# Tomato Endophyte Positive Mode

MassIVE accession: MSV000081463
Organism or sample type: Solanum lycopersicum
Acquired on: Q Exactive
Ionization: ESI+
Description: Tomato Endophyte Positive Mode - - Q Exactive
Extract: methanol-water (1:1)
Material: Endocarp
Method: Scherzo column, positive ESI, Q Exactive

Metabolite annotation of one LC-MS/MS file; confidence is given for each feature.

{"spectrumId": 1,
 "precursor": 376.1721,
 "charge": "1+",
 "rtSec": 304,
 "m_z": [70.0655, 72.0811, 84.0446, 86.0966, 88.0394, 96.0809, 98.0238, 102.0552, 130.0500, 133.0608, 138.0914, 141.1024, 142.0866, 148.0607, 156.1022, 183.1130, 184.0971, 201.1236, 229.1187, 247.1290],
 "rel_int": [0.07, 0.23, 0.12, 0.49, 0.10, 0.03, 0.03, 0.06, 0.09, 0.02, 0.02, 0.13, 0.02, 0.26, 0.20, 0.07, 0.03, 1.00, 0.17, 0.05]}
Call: Ion C15H26N3O8+, likely [M+H]+ of C15H25N3O8; structure open. Estimated probability 0.97.
Candidates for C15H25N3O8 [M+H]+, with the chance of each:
Asp-Ile-Glu, CCC(C)C(NC(=O)C(N)CC(=O)O)C(=O)NC(CCC(=O)O)C(=O)O, p=7%
Asp-Leu-Glu, CC(C)CC(NC(=O)C(N)CC(=O)O)C(=O)NC(CCC(=O)O)C(=O)O, p=5%
other, p=88%
Peak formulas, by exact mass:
247.1290: C10H19N2O5+
229.1187: C10H17N2O4+
201.1236: C9H17N2O3+
183.1130: C9H15N2O2+
156.1022: C8H14NO2+
148.0607: C5H10NO4+
141.1024: C7H13N2O+
130.0500: C5H8NO3+
102.0552: C4H8NO2+
88.0394: C3H6NO2+
86.0966: C5H12N+
84.0446: C4H6NO+
72.0811: C4H10N+
70.0655: C4H8N+

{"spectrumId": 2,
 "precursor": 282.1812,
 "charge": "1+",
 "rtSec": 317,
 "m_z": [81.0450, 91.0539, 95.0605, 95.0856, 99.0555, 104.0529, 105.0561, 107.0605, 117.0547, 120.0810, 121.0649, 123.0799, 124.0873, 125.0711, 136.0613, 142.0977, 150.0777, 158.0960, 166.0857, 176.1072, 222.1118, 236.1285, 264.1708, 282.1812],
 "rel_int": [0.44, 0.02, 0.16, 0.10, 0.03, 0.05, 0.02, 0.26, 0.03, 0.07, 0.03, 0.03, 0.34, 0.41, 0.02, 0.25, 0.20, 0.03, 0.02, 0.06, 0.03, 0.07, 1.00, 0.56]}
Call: Ion C14H24N3O3+, likely [M+H]+ of C14H23N3O3; structure open. Estimated probability 0.70.
Peak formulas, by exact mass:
282.1812: C14H24N3O3+ precursor
264.1708: C14H22N3O2+
236.1285: C13H18NO3+
176.1072: C11H14NO+
142.0977: C6H12N3O+
125.0711: C6H9N2O+
124.0873: C6H10N3+
120.0810: C8H10N+
107.0605: C6H7N2+
95.0856: C7H11+
95.0605: C5H7N2+
81.0450: C4H5N2+

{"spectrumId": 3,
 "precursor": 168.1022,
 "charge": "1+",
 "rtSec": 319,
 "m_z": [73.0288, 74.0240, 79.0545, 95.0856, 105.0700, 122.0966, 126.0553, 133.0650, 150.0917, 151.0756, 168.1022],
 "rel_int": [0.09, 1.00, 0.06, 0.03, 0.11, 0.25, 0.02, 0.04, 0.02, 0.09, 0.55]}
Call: Ion C9H14NO2+, likely [M+H]+ of C9H13NO2; structure open. Estimated probability 0.80.
Candidates, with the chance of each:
2,5-Dihydrophenylalanine, NC(CC1=CCC=CC1)C(=O)O as [M+H]+, p=47%
2-amino-4-ethenylhepta-4,6-dienoic acid, C=CC=C(C=C)CC(N)C(=O)O as [M+H]+, p=9%
tetrahydrotyrosine, NC(CC1C=CC(O)CC1)C(=O)O as [M+H-H2O]+, p=5%
other, p=39%
Peak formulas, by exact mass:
168.1022: C9H14NO2+ precursor
151.0756: C9H11O2+
133.0650: C9H9O+
122.0966: C8H12N+
105.0700: C8H9+
79.0545: C6H7+
74.0240: C2H4NO2+
73.0288: C3H5O2+

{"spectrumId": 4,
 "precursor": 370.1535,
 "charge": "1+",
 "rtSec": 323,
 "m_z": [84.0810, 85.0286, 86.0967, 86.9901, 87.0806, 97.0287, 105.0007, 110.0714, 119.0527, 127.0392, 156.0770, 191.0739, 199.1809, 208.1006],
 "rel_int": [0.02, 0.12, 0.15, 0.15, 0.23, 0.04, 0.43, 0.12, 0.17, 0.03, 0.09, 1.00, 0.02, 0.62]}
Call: Ion C14H28NO8S+, likely [M+H]+ of C14H27NO8S; structure open. Estimated probability 0.94.
Peak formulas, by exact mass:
208.1006: C8H18NO3S+
191.0739: C8H15O3S+
119.0527: C5H11OS+
105.0007: C3H5O2S+
87.0806: C5H11O+
86.9901: C3H3OS+
86.0967: C5H12N+
85.0286: C4H5O2+

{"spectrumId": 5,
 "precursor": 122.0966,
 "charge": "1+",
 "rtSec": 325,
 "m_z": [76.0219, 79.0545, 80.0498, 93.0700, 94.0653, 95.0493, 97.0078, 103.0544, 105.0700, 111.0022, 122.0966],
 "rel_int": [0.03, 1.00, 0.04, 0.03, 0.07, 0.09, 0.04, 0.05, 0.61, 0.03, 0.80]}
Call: The ion is C8H12N+. Estimated probability 1.00.
Peak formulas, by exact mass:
122.0966: C8H12N+ precursor
105.0700: C8H9+
94.0653: C6H8N+
79.0545: C6H7+

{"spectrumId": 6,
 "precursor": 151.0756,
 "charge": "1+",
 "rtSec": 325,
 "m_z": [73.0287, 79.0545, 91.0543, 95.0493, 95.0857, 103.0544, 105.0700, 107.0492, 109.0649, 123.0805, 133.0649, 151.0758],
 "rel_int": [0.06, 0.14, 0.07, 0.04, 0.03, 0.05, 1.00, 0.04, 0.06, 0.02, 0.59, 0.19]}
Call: Ion C9H11O2+, likely [M+H]+ of C9H10O2; structure open. Estimated probability 0.94.
Candidates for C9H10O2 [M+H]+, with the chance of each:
Hydrocinnamic acid, O=C(O)CCc1ccccc1, p=30%
CC(=O)c1cc(C)ccc1O, p=5%
other, p=65%
Peak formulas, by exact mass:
151.0758: C9H11O2+ precursor
133.0649: C9H9O+
109.0649: C7H9O+
107.0492: C7H7O+
105.0700: C8H9+
103.0544: C8H7+
95.0493: C6H7O+
91.0543: C7H7+
79.0545: C6H7+
73.0287: C3H5O2+

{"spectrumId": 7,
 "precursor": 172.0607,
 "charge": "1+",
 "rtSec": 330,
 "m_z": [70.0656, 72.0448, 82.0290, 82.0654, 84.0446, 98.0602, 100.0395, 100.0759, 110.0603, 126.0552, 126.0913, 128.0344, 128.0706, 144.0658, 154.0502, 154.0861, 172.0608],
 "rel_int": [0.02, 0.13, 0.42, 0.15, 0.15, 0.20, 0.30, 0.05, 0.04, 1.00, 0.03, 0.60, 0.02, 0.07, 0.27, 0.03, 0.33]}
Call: Ion C7H10NO4+, likely [M+H]+ of C7H9NO4; structure open. Estimated probability 0.86.
Peak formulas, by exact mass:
172.0608: C7H10NO4+ precursor
154.0502: C7H8NO3+
144.0658: C6H10NO3+
128.0344: C5H6NO3+
126.0552: C6H8NO2+
100.0759: C5H10NO+
100.0395: C4H6NO2+
98.0602: C5H8NO+
84.0446: C4H6NO+
82.0654: C5H8N+
82.0290: C4H4NO+
72.0448: C3H6NO+

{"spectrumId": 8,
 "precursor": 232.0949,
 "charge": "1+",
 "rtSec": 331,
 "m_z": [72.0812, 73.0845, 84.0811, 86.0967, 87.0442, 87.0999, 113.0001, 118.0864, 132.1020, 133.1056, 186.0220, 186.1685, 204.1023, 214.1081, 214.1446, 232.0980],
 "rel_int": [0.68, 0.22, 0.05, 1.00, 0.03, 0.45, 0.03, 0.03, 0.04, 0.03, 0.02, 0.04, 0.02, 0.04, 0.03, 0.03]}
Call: The ion is C11H15NNaO3+. This ion alone may not settle the call. Estimated probability 0.91.
Peak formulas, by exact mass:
86.0967: C5H12N+
84.0811: C5H10N+
72.0812: C4H10N+

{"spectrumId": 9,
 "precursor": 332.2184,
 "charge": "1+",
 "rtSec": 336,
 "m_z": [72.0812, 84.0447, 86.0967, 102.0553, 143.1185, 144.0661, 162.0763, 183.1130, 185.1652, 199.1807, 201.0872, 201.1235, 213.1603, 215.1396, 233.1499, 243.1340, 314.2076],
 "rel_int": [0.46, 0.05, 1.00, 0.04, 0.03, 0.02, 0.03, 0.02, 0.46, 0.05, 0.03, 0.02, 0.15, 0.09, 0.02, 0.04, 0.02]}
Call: Ion C15H30N3O5+, likely [M+H]+ of C15H29N3O5; structure open. Estimated probability 0.98.
Peak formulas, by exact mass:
215.1396: C10H19N2O3+
213.1603: C11H21N2O2+
199.1807: C11H23N2O+
185.1652: C10H21N2O+
102.0553: C4H8NO2+
86.0967: C5H12N+
84.0447: C4H6NO+
72.0812: C4H10N+

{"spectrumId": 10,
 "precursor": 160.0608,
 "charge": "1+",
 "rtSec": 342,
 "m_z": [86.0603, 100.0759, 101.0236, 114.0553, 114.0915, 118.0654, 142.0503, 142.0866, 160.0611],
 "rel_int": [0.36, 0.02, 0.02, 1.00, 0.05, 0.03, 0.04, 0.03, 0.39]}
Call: The ion is C6H10NO4+. Estimated probability 1.00.
Peak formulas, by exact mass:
160.0611: C6H10NO4+ precursor
114.0553: C5H8NO2+
86.0603: C4H8NO+

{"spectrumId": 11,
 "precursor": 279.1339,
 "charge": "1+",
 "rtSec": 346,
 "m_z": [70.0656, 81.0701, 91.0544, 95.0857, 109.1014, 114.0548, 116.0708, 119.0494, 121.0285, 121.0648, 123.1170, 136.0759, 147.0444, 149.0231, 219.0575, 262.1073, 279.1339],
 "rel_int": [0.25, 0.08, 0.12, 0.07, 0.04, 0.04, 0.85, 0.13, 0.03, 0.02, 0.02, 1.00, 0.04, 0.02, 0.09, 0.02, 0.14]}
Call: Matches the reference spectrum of tyrosyl-proline. Formula C14H18N2O4, ion [M+H]+, structure NC(Cc1ccc(O)cc1)C(=O)N1CCCC1C(=O)O.
Peak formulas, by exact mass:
279.1339: C14H19N2O4+ precursor
262.1073: C14H16NO4+
147.0444: C9H7O2+
136.0759: C8H10NO+ tyrosine immonium
121.0648: C8H9O+
119.0494: C8H7O+
116.0708: C5H10NO2+ (piece *N1CCCC1C(=O)O)
114.0548: C5H8NO2+ (piece *N1CCCC1C(=O)O)
91.0544: C7H7+ benzyl/tropylium
70.0656: C4H8N+ pyrrolinium (proline/pyrrolidine immonium)

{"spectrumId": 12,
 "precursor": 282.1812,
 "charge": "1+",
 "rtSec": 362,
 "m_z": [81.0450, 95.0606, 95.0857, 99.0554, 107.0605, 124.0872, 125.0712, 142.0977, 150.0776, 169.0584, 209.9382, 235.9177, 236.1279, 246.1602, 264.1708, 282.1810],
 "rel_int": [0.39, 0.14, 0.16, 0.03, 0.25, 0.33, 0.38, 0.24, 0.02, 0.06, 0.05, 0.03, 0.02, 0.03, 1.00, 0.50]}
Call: Ion C14H24N3O3+, likely [M+H]+ of C14H23N3O3; structure open. Estimated probability 0.71.
Peak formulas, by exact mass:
282.1810: C14H24N3O3+ precursor
264.1708: C14H22N3O2+
142.0977: C6H12N3O+
125.0712: C6H9N2O+
124.0872: C6H10N3+
107.0605: C6H7N2+
95.0857: C7H11+
95.0606: C5H7N2+
81.0450: C4H5N2+

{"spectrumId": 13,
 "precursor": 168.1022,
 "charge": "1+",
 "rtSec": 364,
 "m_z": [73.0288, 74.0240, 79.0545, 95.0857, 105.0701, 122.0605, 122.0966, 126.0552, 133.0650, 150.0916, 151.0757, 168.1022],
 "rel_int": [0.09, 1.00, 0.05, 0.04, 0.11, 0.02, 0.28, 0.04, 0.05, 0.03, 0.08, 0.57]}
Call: Ion C9H14NO2+, likely [M+H]+ of C9H13NO2; structure open. Estimated probability 0.80.
Candidates, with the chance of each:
2,5-Dihydrophenylalanine, NC(CC1=CCC=CC1)C(=O)O as [M+H]+, p=47%
2-amino-4-ethenylhepta-4,6-dienoic acid, C=CC=C(C=C)CC(N)C(=O)O as [M+H]+, p=9%
tetrahydrotyrosine, NC(CC1C=CC(O)CC1)C(=O)O as [M+H-H2O]+, p=5%
other, p=39%
Peak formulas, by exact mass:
168.1022: C9H14NO2+ precursor
151.0757: C9H11O2+
133.0650: C9H9O+
126.0552: C6H8NO2+
122.0966: C8H12N+
105.0701: C8H9+
95.0857: C7H11+
79.0545: C6H7+
74.0240: C2H4NO2+
73.0288: C3H5O2+

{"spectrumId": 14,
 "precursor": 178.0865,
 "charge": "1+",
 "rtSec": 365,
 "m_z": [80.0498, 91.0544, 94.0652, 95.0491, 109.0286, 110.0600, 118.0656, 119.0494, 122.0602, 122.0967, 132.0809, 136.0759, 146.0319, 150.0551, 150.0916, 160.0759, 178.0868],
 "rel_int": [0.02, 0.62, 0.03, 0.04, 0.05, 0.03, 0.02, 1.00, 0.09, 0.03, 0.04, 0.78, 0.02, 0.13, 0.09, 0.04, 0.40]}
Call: The ion is C10H12NO2+. Estimated probability 1.00.
Peak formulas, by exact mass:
178.0868: C10H12NO2+ precursor
160.0759: C10H10NO+
150.0916: C9H12NO+
150.0551: C8H8NO2+
136.0759: C8H10NO+
132.0809: C9H10N+
122.0602: C7H8NO+
119.0494: C8H7O+
109.0286: C6H5O2+
91.0544: C7H7+

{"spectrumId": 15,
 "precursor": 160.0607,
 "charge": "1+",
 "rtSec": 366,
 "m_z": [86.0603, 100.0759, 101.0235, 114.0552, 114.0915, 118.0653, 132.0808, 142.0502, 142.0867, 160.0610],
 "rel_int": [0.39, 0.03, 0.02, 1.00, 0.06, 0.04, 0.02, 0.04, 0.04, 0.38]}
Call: The ion is C6H10NO4+. Estimated probability 1.00.
Peak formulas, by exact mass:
160.0610: C6H10NO4+ precursor
114.0552: C5H8NO2+
86.0603: C4H8NO+

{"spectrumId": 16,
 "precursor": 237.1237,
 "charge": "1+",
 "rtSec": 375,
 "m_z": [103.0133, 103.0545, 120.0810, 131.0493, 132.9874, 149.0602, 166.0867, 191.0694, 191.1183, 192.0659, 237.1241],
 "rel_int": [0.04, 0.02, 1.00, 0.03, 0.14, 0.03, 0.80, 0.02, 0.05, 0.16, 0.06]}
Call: Ion C12H17N2O3+, likely [M+H]+ of C12H16N2O3; structure open. Estimated probability 0.98.
Peak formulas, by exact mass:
237.1241: C12H17N2O3+ precursor
192.0659: C10H10NO3+
191.1183: C11H15N2O+
166.0867: C9H12NO2+
120.0810: C8H10N+

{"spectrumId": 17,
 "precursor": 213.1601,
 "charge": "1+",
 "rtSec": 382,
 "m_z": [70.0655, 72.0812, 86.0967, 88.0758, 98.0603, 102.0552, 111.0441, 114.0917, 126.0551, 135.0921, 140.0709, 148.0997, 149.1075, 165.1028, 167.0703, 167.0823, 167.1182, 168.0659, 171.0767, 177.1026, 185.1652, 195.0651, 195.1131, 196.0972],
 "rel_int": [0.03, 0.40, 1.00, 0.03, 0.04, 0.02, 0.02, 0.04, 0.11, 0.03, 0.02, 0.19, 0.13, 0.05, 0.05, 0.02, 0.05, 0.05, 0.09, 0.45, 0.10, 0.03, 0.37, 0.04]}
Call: The ion is C11H21N2O2+. Estimated probability 0.93.
Peak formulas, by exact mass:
185.1652: C10H21N2O+
167.1182: C9H15N2O+
165.1028: C9H13N2O+
149.1075: C9H13N2+
148.0997: C9H12N2+•
126.0551: C6H8NO2+
86.0967: C5H12N+
72.0812: C4H10N+

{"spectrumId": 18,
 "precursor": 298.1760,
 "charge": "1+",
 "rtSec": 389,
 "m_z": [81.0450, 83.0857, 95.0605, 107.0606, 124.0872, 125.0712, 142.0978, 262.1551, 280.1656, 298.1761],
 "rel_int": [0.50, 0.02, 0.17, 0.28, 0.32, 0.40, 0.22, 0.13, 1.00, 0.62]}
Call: Ion C14H24N3O4+, likely [M+H]+ of C14H23N3O4; structure open. Estimated probability 0.85.
Candidates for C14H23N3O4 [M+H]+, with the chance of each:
O=C(O)CCCCCCC(=O)NC(CO)Cc1cnc[nH]1 (in silico), p=17%
other, p=83%
Peak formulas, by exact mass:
298.1761: C14H24N3O4+ precursor
280.1656: C14H22N3O3+
262.1551: C14H20N3O2+
142.0978: C6H12N3O+
125.0712: C6H9N2O+
124.0872: C6H10N3+
107.0606: C6H7N2+
95.0605: C5H7N2+
81.0450: C4H5N2+
